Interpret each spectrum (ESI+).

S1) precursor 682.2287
peak 357.132 4 / peak 325.107 14 / peak 308.091 100 / peak 233.059 27 / peak 195.065 34 = C10H11O4+ / peak 179.070 17 = C10H11O3+ / peak 179.049 96 / peak 162.068 24 = C10H10O2+• / peak 162.022 24 = C5H8NO3S+ / peak 161.060 42 = C10H9O2+ / peak 151.076 11 = C9H11O2+ / peak 149.060 8 = C9H9O2+ / peak 147.044 10 = C9H7O2+ / peak 133.065 6 = C9H9O+ / peak 130.051 5 = C5H8NO3+ / peak 129.102 7 = C6H13N2O+ / peak 119.049 7 = C8H7O+ / peak 86.097 12 = C5H12N+ / peak 84.081 5 = C5H10N+ / peak 76.022 19 = C2H6NS+ / peak 72.082 6 = C4H10N+ / peak 70.066 6 = C4H8N+
Interpretation: Composition C30H40N3O13S+; not identified further. Likely class: Carboxylic acids and derivatives. Estimated probability 0.93. Observed at 266 s.

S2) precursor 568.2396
peak 406.186 100 = C21H28NO7+ / peak 388.176 43 = C21H26NO6+ / peak 302.231 16 / peak 301.228 9 / peak 226.107 4 = C11H16NO4+ / peak 208.097 37 = C11H14NO3+ / peak 197.081 3 / peak 181.086 37 = C10H13O3+ / peak 129.102 4 / peak 121.065 17 = C8H9O+ / peak 86.097 5 = C5H12N+
Interpretation: C27H38NO12+; most likely C27H37NO12 as [M+H]+. No structure assigned. Estimated probability 0.91. Observed at 260 s.

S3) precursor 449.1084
peak 287.124 11 / peak 287.055 100 = C15H11O6+ / peak 85.029 8 = C4H5O2+
Interpretation: Level 2: Kaempferol-3-O-glucoside | C21H20O11 | [M+H]+ | c1c(O)cc(O)c2c(=O)c(OC3OC(CO)C(O)C(O)C3O)c(-c3ccc(O)cc3)oc12 The isomer Kaempferol-4'-glucoside (O=c1c(O)c(-c2ccc(OC3OC(CO)C(O)C(O)C3O)cc2)oc2cc(O)cc(O)c12) fits about as well. Belongs to Flavonoids. Observed at 277 s.

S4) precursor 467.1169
peak 467.116 100 = precursor / peak 423.126 49 = C18H24NaO10+ / peak 405.116 2 / peak 381.116 13 = C16H22NaO9+ / peak 271.043 14 = C9H12NaO8+ / peak 227.053 9 = C8H12NaO6+ / peak 219.063 16 = C10H12NaO4+ / peak 185.042 2 = C6H10NaO5+ / peak 167.032 2 = C6H8NaO4+ / peak 86.097 2
Interpretation: C19H24NaO12+; most likely C19H24O12 as [M+Na]+. No structure assigned. Likely class: Organooxygen compounds. Estimated probability 0.96. Observed at 253 s.

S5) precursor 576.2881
peak 445.193 11 = C18H29N4O9+ / peak 417.198 15 = C17H29N4O8+ / peak 399.188 3 / peak 332.109 100 = C12H18N3O8+ / peak 314.098 68 = C12H16N3O7+ / peak 288.083 4 / peak 245.186 13 = C12H25N2O3+ / peak 242.113 6 = C10H16N3O4+ / peak 229.118 14 = C10H17N2O4+ / peak 217.082 21 = C8H13N2O5+ / peak 201.124 36 = C9H17N2O3+ / peak 199.071 52 = C8H11N2O4+ / peak 189.087 12 = C7H13N2O4+ / peak 144.066 4 = C6H10NO3+ / peak 88.040 8 = C3H6NO2+ / peak 86.097 54 = C5H12N+
Interpretation: C24H42N5O11+; most likely C24H41N5O11 as [M+H]+. No structure assigned. Likely class: Polypeptides. Estimated probability 0.99. Observed at 250 s.

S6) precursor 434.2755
peak 237.185 38 = C15H25O2+ / peak 219.175 100 = C15H23O+ / peak 201.164 43 = C15H21+ / peak 191.180 9 = C14H23+ / peak 189.164 9 / peak 179.143 4 = C12H19O+ / peak 161.133 78 = C12H17+ / peak 147.117 3 = C11H15+ / peak 145.101 5 = C11H13+ / peak 145.050 9 = C6H9O4+ / peak 137.096 16 = C9H13O+ / peak 127.039 4 / peak 119.086 5 = C9H11+ / peak 109.102 7 = C8H13+ / peak 105.070 16 = C8H9+ / peak 95.086 4 = C7H11+ / peak 85.029 10 = C4H5O2+
Interpretation: Level 3: related to the [M+NH4]+ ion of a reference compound, CC(=O)CCC1=C(C)C(OC2OC(CO)C(O)C(O)C2O)C(O)CC1(C)C, with +C2H4 (+28.0313 Da). That gives C21H36O8 ([M+NH4]+). Treat the relationship as a lead only. Observed at 277 s.

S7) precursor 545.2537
peak 527.245 7 = C24H29F2N10O2+ / peak 509.229 5 / peak 320.166 5 / peak 291.101 3 / peak 231.121 4 = C7H15N6O3+ / peak 217.082 8 = C14H11F2+ / peak 199.148 100 / peak 178.053 3 / peak 160.043 3 / peak 159.117 11 = C12H15+ / peak 157.102 7 / peak 143.086 15 / peak 129.103 4 = C6H13N2O+ / peak 86.097 9 = C5H12N+ / peak 84.081 3 / peak 72.082 6 = C4H10N+ / peak 70.066 7 = C4H8N+ / peak 69.071 3
Interpretation: Best formula C24H30F2N10O3 as [M+H]+; not identified further. Observed at 269 s.

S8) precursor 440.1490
peak 423.122 11 = C19H23N2O7S+ / peak 422.138 100 = C19H24N3O6S+ / peak 405.112 16 = C19H21N2O6S+ / peak 404.128 34 = C19H22N3O5S+ / peak 363.102 5 = C17H19N2O5S+ / peak 362.117 12 = C17H20N3O4S+ / peak 360.138 4 = C18H22N3O3S+ / peak 319.129 11 = C16H19N2O5+ / peak 318.126 5 / peak 317.137 30 = C16H19N3O4+• / peak 303.134 7 = C16H19N2O4+ / peak 301.119 46 = C16H17N2O4+ / peak 285.124 22 = C16H17N2O3+ / peak 283.108 7 = C16H15N2O3+ / peak 259.108 7 = C14H15N2O3+ / peak 235.108 10 = C12H15N2O3+ / peak 146.027 6 = C5H8NO2S+ / peak 129.103 6 = C6H13N2O+ / peak 86.097 10 = C5H12N+ / peak 84.081 3 / peak 72.081 4 / peak 70.066 5 = C4H8N+
Interpretation: C19H26N3O7S+; most likely C19H25N3O7S as [M+H]+. No structure assigned. Estimated probability 0.81. Observed at 222 s.

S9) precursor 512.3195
peak 512.320 100 = precursor / peak 470.299 1 / peak 338.208 1 = C17H28N3O4+ / peak 310.213 1 = C16H28N3O3+ / peak 271.177 11 = C12H23N4O3+ / peak 197.129 2 = C10H17N2O2+ / peak 175.119 20 = C6H15N4O2+ / peak 158.093 5 = C6H12N3O2+ / peak 156.113 4 = C7H14N3O+ / peak 129.102 2 = C6H13N2O+ / peak 116.071 2 = C5H10NO2+ / peak 115.087 2 = C5H11N2O+ / peak 112.087 2 = C5H10N3+ / peak 86.097 25 = C5H12N+ / peak 84.081 1 = C5H10N+ / peak 72.082 1 = C4H10N+ / peak 70.066 3 = C4H8N+ / peak 60.056 1
Interpretation: C23H42N7O6+; most likely C23H41N7O6 as [M+H]+. No structure assigned. Likely class: Polypeptides. Estimated probability 0.86. Observed at 232 s.

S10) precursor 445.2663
peak 314.171 10 = C14H24N3O5+ / peak 231.170 29 = C11H23N2O3+ / peak 215.103 42 = C9H15N2O4+ / peak 187.108 18 = C8H15N2O3+ / peak 169.097 3 / peak 86.097 6 = C5H12N+ / peak 72.081 100 = C4H10N+ / peak 55.055 3
Interpretation: C20H37N4O7+; most likely C20H36N4O7 as [M+H]+. No structure assigned. Estimated probability 1.00. Observed at 246 s.

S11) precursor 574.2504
peak 329.139 6 / peak 327.123 7 / peak 197.081 100 = C10H13O4+ / peak 181.086 41 = C10H13O3+ / peak 179.070 28 = C10H11O3+ / peak 169.086 7 = C9H13O3+ / peak 165.055 4 / peak 155.071 7 = C8H11O3+ / peak 137.060 7 = C8H9O2+ / peak 129.102 6 / peak 120.081 4 / peak 86.097 11 / peak 72.082 5 / peak 70.066 7
Interpretation: C26H40NO13+; most likely C26H36O13 as [M+NH4]+. No structure assigned. Estimated probability 0.98. Observed at 237 s.

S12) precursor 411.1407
peak 393.129 53 = C18H21N2O8+ / peak 375.119 32 = C18H19N2O7+ / peak 349.139 6 = C17H21N2O6+ / peak 331.129 7 = C17H19N2O5+ / peak 325.140 28 = C15H21N2O6+ / peak 307.129 44 = C15H19N2O5+ / peak 289.118 16 = C15H17N2O4+ / peak 271.108 4 = C15H15N2O3+ / peak 191.082 100 = C10H11N2O2+ / peak 175.087 8 = C10H11N2O+ / peak 117.055 6 = C5H9O3+ / peak 99.045 9 = C5H7O2+ / peak 81.034 22 = C5H5O+ / peak 71.050 3
Interpretation: C18H23N2O9+; most likely C18H22N2O9 as [M+H]+. No structure assigned. Likely class: Diazanaphthalenes. Estimated probability 0.98. Observed at 261 s.
Structure candidates for C18H22N2O9 [M+H]+, most likely first: Cc1cc2[nH]c(=O)c(=O)n(CC(O)C(O)C(O)COC(=O)CC(=O)O)c2cc1C (in silico), p=19%; not listed, p=81%

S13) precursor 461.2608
peak 461.260 9 = precursor / peak 330.166 17 = C14H24N3O6+ / peak 302.172 4 = C13H24N3O5+ / peak 284.161 3 / peak 247.137 5 / peak 246.133 5 = C11H20NO5+ / peak 245.186 29 = C12H25N2O3+ / peak 217.082 40 = C8H13N2O5+ / peak 201.123 3 / peak 189.087 7 = C7H13N2O4+ / peak 171.077 4 / peak 86.097 100 = C5H12N+ / peak 70.066 3
Interpretation: C20H37N4O8+; most likely C20H36N4O8 as [M+H]+. No structure assigned. Likely class: Polypeptides. Estimated probability 0.98. Observed at 247 s.

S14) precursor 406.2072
peak 227.128 100 = C12H19O4+ / peak 209.153 14 / peak 209.117 61 = C12H17O3+ / peak 191.107 33 = C12H15O2+ / peak 167.107 11 = C10H15O2+ / peak 163.112 5 = C11H15O+ / peak 149.096 7 = C10H13O+ / peak 145.101 4 / peak 131.086 7 = C10H11+ / peak 129.102 3 / peak 86.097 7 / peak 85.065 33 = C5H9O+ / peak 85.029 4 / peak 70.066 4
Interpretation: Composition C18H32NO9+; not identified further. Likely class: Fatty Acyls. Estimated probability 1.00. Observed at 231 s.

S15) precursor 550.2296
peak 388.176 100 = C21H26NO6+ / peak 314.139 25 = C18H20NO4+ / peak 251.092 43 = C13H15O5+ / peak 219.065 9 = C12H11O4+ / peak 177.055 42 = C10H9O3+ / peak 129.102 4 / peak 121.065 4 / peak 86.097 9 = C5H12N+ / peak 85.029 4 = C4H5O2+ / peak 72.081 3 / peak 70.066 4
Interpretation: C27H36NO11+; most likely C27H35NO11 as [M+H]+. No structure assigned. Likely class: Organooxygen compounds. Estimated probability 0.97. Observed at 271 s.

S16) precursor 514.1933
peak 335.113 85 = C17H19O7+ / peak 293.102 17 = C15H17O6+ / peak 197.081 4 = C10H13O4+ / peak 197.045 5 = C9H9O5+ / peak 195.065 5 = C10H11O4+ / peak 181.086 47 = C10H13O3+ / peak 155.034 100 = C7H7O4+ / peak 153.055 3 / peak 139.075 39 = C8H11O2+ / peak 139.039 4 / peak 127.039 4
Interpretation: C23H32NO12+; most likely C23H28O12 as [M+NH4]+. No structure assigned. Estimated probability 0.96. Observed at 270 s.

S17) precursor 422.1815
peak 422.181 69 = precursor / peak 404.170 16 = C21H26NO7+ / peak 342.134 5 = C19H20NO5+ / peak 239.092 5 = C12H15O5+ / peak 223.060 7 = C11H11O5+ / peak 214.084 4 / peak 213.076 6 = C10H13O5+ / peak 208.097 26 = C11H14NO3+ / peak 197.081 24 = C10H13O4+ / peak 195.065 18 = C10H11O4+ / peak 183.065 19 = C9H11O4+ / peak 177.055 4 = C10H9O3+ / peak 165.055 9 = C9H9O3+ / peak 164.071 17 = C9H10NO2+ / peak 139.112 6 = C9H15O+ / peak 138.092 18 = C8H12NO+ / peak 135.081 10 = C9H11O+ / peak 129.103 4 / peak 121.101 6 = C9H13+ / peak 121.065 100 = C8H9O+ / peak 120.057 14 = C8H8O+• / peak 70.066 4 = C4H8N+
Interpretation: Composition C21H28NO8+; not identified further. Likely class: Phenols. Estimated probability 0.97. Observed at 267 s.

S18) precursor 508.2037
peak 329.123 92 = C15H21O8+ / peak 311.113 37 = C15H19O7+ / peak 293.102 7 / peak 225.112 15 = C12H17O4+ / peak 207.102 100 = C12H15O3+ / peak 189.091 29 = C12H13O2+ / peak 179.107 24 = C11H15O2+ / peak 165.091 9 = C10H13O2+ / peak 161.096 67 = C11H13O+ / peak 147.081 16 = C10H11O+ / peak 145.101 4 = C11H13+ / peak 133.101 10 = C10H13+ / peak 129.102 4 / peak 119.086 7 = C9H11+ / peak 107.050 7 = C7H7O+ / peak 99.044 4 / peak 86.097 4 / peak 84.081 4 / peak 70.066 3
Interpretation: C21H34NO13+; most likely C21H30O13 as [M+NH4]+. No structure assigned. Estimated probability 0.99. Observed at 270 s.

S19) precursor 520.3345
peak 520.332 6 = precursor / peak 503.307 36 = C22H47O12+ / peak 472.291 4 / peak 358.149 4 / peak 327.204 5 / peak 221.139 8 = C10H21O5+ / peak 205.069 12 / peak 204.066 15 = C11H10NO3+ / peak 177.112 43 = C8H17O4+ / peak 175.097 4 / peak 159.092 4 / peak 143.118 4 / peak 136.076 5 / peak 133.086 100 = C6H13O3+ / peak 131.071 6 = C6H11O3+ / peak 129.102 18 / peak 120.081 15 / peak 89.060 96 = C4H9O2+ / peak 87.045 8 = C4H7O2+ / peak 86.097 23 / peak 84.081 12 / peak 72.081 18
Interpretation: Composition C22H50NO12+; not identified further. Likely class: Organooxygen compounds. Estimated probability 0.98. Observed at 248 s.

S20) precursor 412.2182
peak 295.103 6 = C11H19O9+ / peak 263.149 6 = C12H23O6+ / peak 259.081 13 / peak 241.071 12 / peak 223.061 9 = C11H11O5+ / peak 163.060 28 = C6H11O5+ / peak 150.076 5 = C5H12NO4+ / peak 145.050 100 = C6H9O4+ / peak 133.050 67 = C5H9O4+ / peak 127.039 47 = C6H7O3+ / peak 115.039 42 = C5H7O3+ / peak 109.029 5 = C6H5O2+ / peak 97.029 54 = C5H5O2+ / peak 91.039 6 = C3H7O3+ / peak 86.097 10 / peak 85.029 72 = C4H5O2+ / peak 84.081 6 / peak 83.086 8 = C6H11+ / peak 73.029 60 = C3H5O2+ / peak 70.066 7 / peak 69.034 9 = C4H5O+ / peak 61.029 7 = C2H5O2+
Interpretation: Composition C17H34NO10+; not identified further. Likely class: Fatty Acyls. Estimated probability 1.00. Observed at 251 s.

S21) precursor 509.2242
peak 376.186 12 = C19H26N3O5+ / peak 362.156 3 / peak 330.182 5 = C18H24N3O3+ / peak 263.103 59 = C13H15N2O4+ / peak 247.129 65 = C10H19N2O5+ / peak 235.143 4 / peak 235.108 20 = C12H15N2O3+ / peak 229.118 14 = C10H17N2O4+ / peak 217.098 9 = C12H13N2O2+ / peak 201.123 11 = C9H17N2O3+ / peak 136.076 4 = C8H10NO+ / peak 120.081 30 = C8H10N+ / peak 105.066 4 / peak 86.097 100 = C5H12N+ / peak 72.081 4
Interpretation: C23H33N4O9+; most likely C23H32N4O9 as [M+H]+. No structure assigned. Likely class: Polypeptides. Estimated probability 1.00. Observed at 243 s.
Structure candidates for C23H32N4O9 [M+H]+, most likely first: CC(C)CC(NC(=O)C(CC(=O)O)NC(=O)C(N)Cc1ccccc1)C(=O)NC(CC(=O)O)C(=O)O (in silico), p=19%; CCC(C)C(NC(=O)C(CC(=O)O)NC(=O)C(N)Cc1ccccc1)C(=O)NC(CC(=O)O)C(=O)O (in silico), p=4%; not listed, p=77%

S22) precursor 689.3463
peak 558.253 17 = C22H36N7O10+ / peak 541.227 17 / peak 472.204 16 = C19H30N5O9+ / peak 444.209 27 / peak 359.120 38 / peak 358.136 21 / peak 357.177 20 / peak 356.193 19 / peak 342.093 21 = C13H16N3O8+ / peak 341.110 19 / peak 333.177 27 = C13H25N4O6+ / peak 316.151 46 = C13H22N3O6+ / peak 294.145 15 = C14H20N3O4+ / peak 246.145 31 = C10H20N3O4+ / peak 244.093 82 = C9H14N3O5+ / peak 229.118 18 = C10H17N2O4+ / peak 226.082 21 = C9H12N3O4+ / peak 201.124 94 = C9H17N2O3+ / peak 173.129 100 = C8H17N2O2+ / peak 133.061 18 = C4H9N2O3+ / peak 101.071 21 = C4H9N2O+ / peak 86.097 39 = C5H12N+
Interpretation: C28H49N8O12+; most likely C28H48N8O12 as [M+H]+. No structure assigned. Likely class: Carboxylic acids and derivatives. Estimated probability 0.99. Observed at 225 s.

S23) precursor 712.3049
peak 712.303 18 = precursor / peak 580.252 13 = C28H34N7O7+ / peak 562.241 40 / peak 552.257 25 / peak 433.183 18 / peak 421.188 12 / peak 415.173 19 / peak 405.189 23 / peak 394.173 15 / peak 393.193 13 / peak 376.161 17 / peak 348.167 22 / peak 331.140 19 / peak 319.140 26 / peak 291.146 24 = C14H19N4O3+ / peak 280.130 17 = C13H18N3O4+ / peak 274.119 19 = C14H16N3O3+ / peak 262.119 27 = C13H16N3O3+ / peak 217.098 16 = C12H13N2O2+ / peak 205.097 25 = C11H13N2O2+ / peak 177.102 21 = C10H13N2O+ / peak 120.081 100 = C8H10N+
Interpretation: C32H42N9O10+; most likely C32H41N9O10 as [M+H]+. No structure assigned. Likely class: Polypeptides. Estimated probability 0.92. Observed at 251 s.

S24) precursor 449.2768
peak 261.160 43 = C15H21N2O2+ / peak 233.165 100 = C14H21N2O+ / peak 227.176 3 / peak 189.124 35 = C8H17N2O3+ / peak 129.103 4 = C6H13N2O+ / peak 120.081 44 = C8H10N+ / peak 86.097 66 = C5H12N+ / peak 84.081 3 / peak 70.066 6 = C4H8N+
Interpretation: C23H37N4O5+; most likely C23H36N4O5 as [M+H]+. No structure assigned. Likely class: Polypeptides. Estimated probability 0.95. Observed at 273 s.

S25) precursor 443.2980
peak 443.298 100 = precursor / peak 425.287 1 = C20H37N6O4+ / peak 288.203 1 = C12H26N5O3+ / peak 271.177 18 = C12H23N4O3+ / peak 269.186 2 = C14H25N2O3+ / peak 228.171 1 / peak 175.119 24 = C6H15N4O2+ / peak 158.093 4 = C6H12N3O2+ / peak 157.109 1 / peak 156.113 7 = C7H14N3O+ / peak 156.102 1 = C8H14NO2+ / peak 128.107 3 = C7H14NO+ / peak 116.071 2 = C5H10NO2+ / peak 115.087 1 = C5H11N2O+ / peak 112.087 2 = C5H10N3+ / peak 86.097 26 = C5H12N+ / peak 70.066 2 = C4H8N+ / peak 60.056 1
Interpretation: C20H39N6O5+; most likely C20H38N6O5 as [M+H]+. No structure assigned. Estimated probability 0.98. Observed at 241 s.
Structure candidates for C20H38N6O5 [M+H]+, most likely first: Leupeptin acid, CC(=O)NC(CC(C)C)C(=O)NC(CC(C)C)C(=O)NC(CCCN=C(N)N)C(=O)O, p=30%; not listed, p=70%

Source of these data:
Species named by the depositors: Viridiplantae
Acquired on: Orbitrap Fusion
Study design: Survey of n-butanol extracts of many plant species and tissues (leaf, stem, flower) collected from a botanical garden, analysed by LC-MS/MS for plant peptides and metabolites. Each species and tissue is mostly a single extract, so the design does not support matched comparisons.
Sample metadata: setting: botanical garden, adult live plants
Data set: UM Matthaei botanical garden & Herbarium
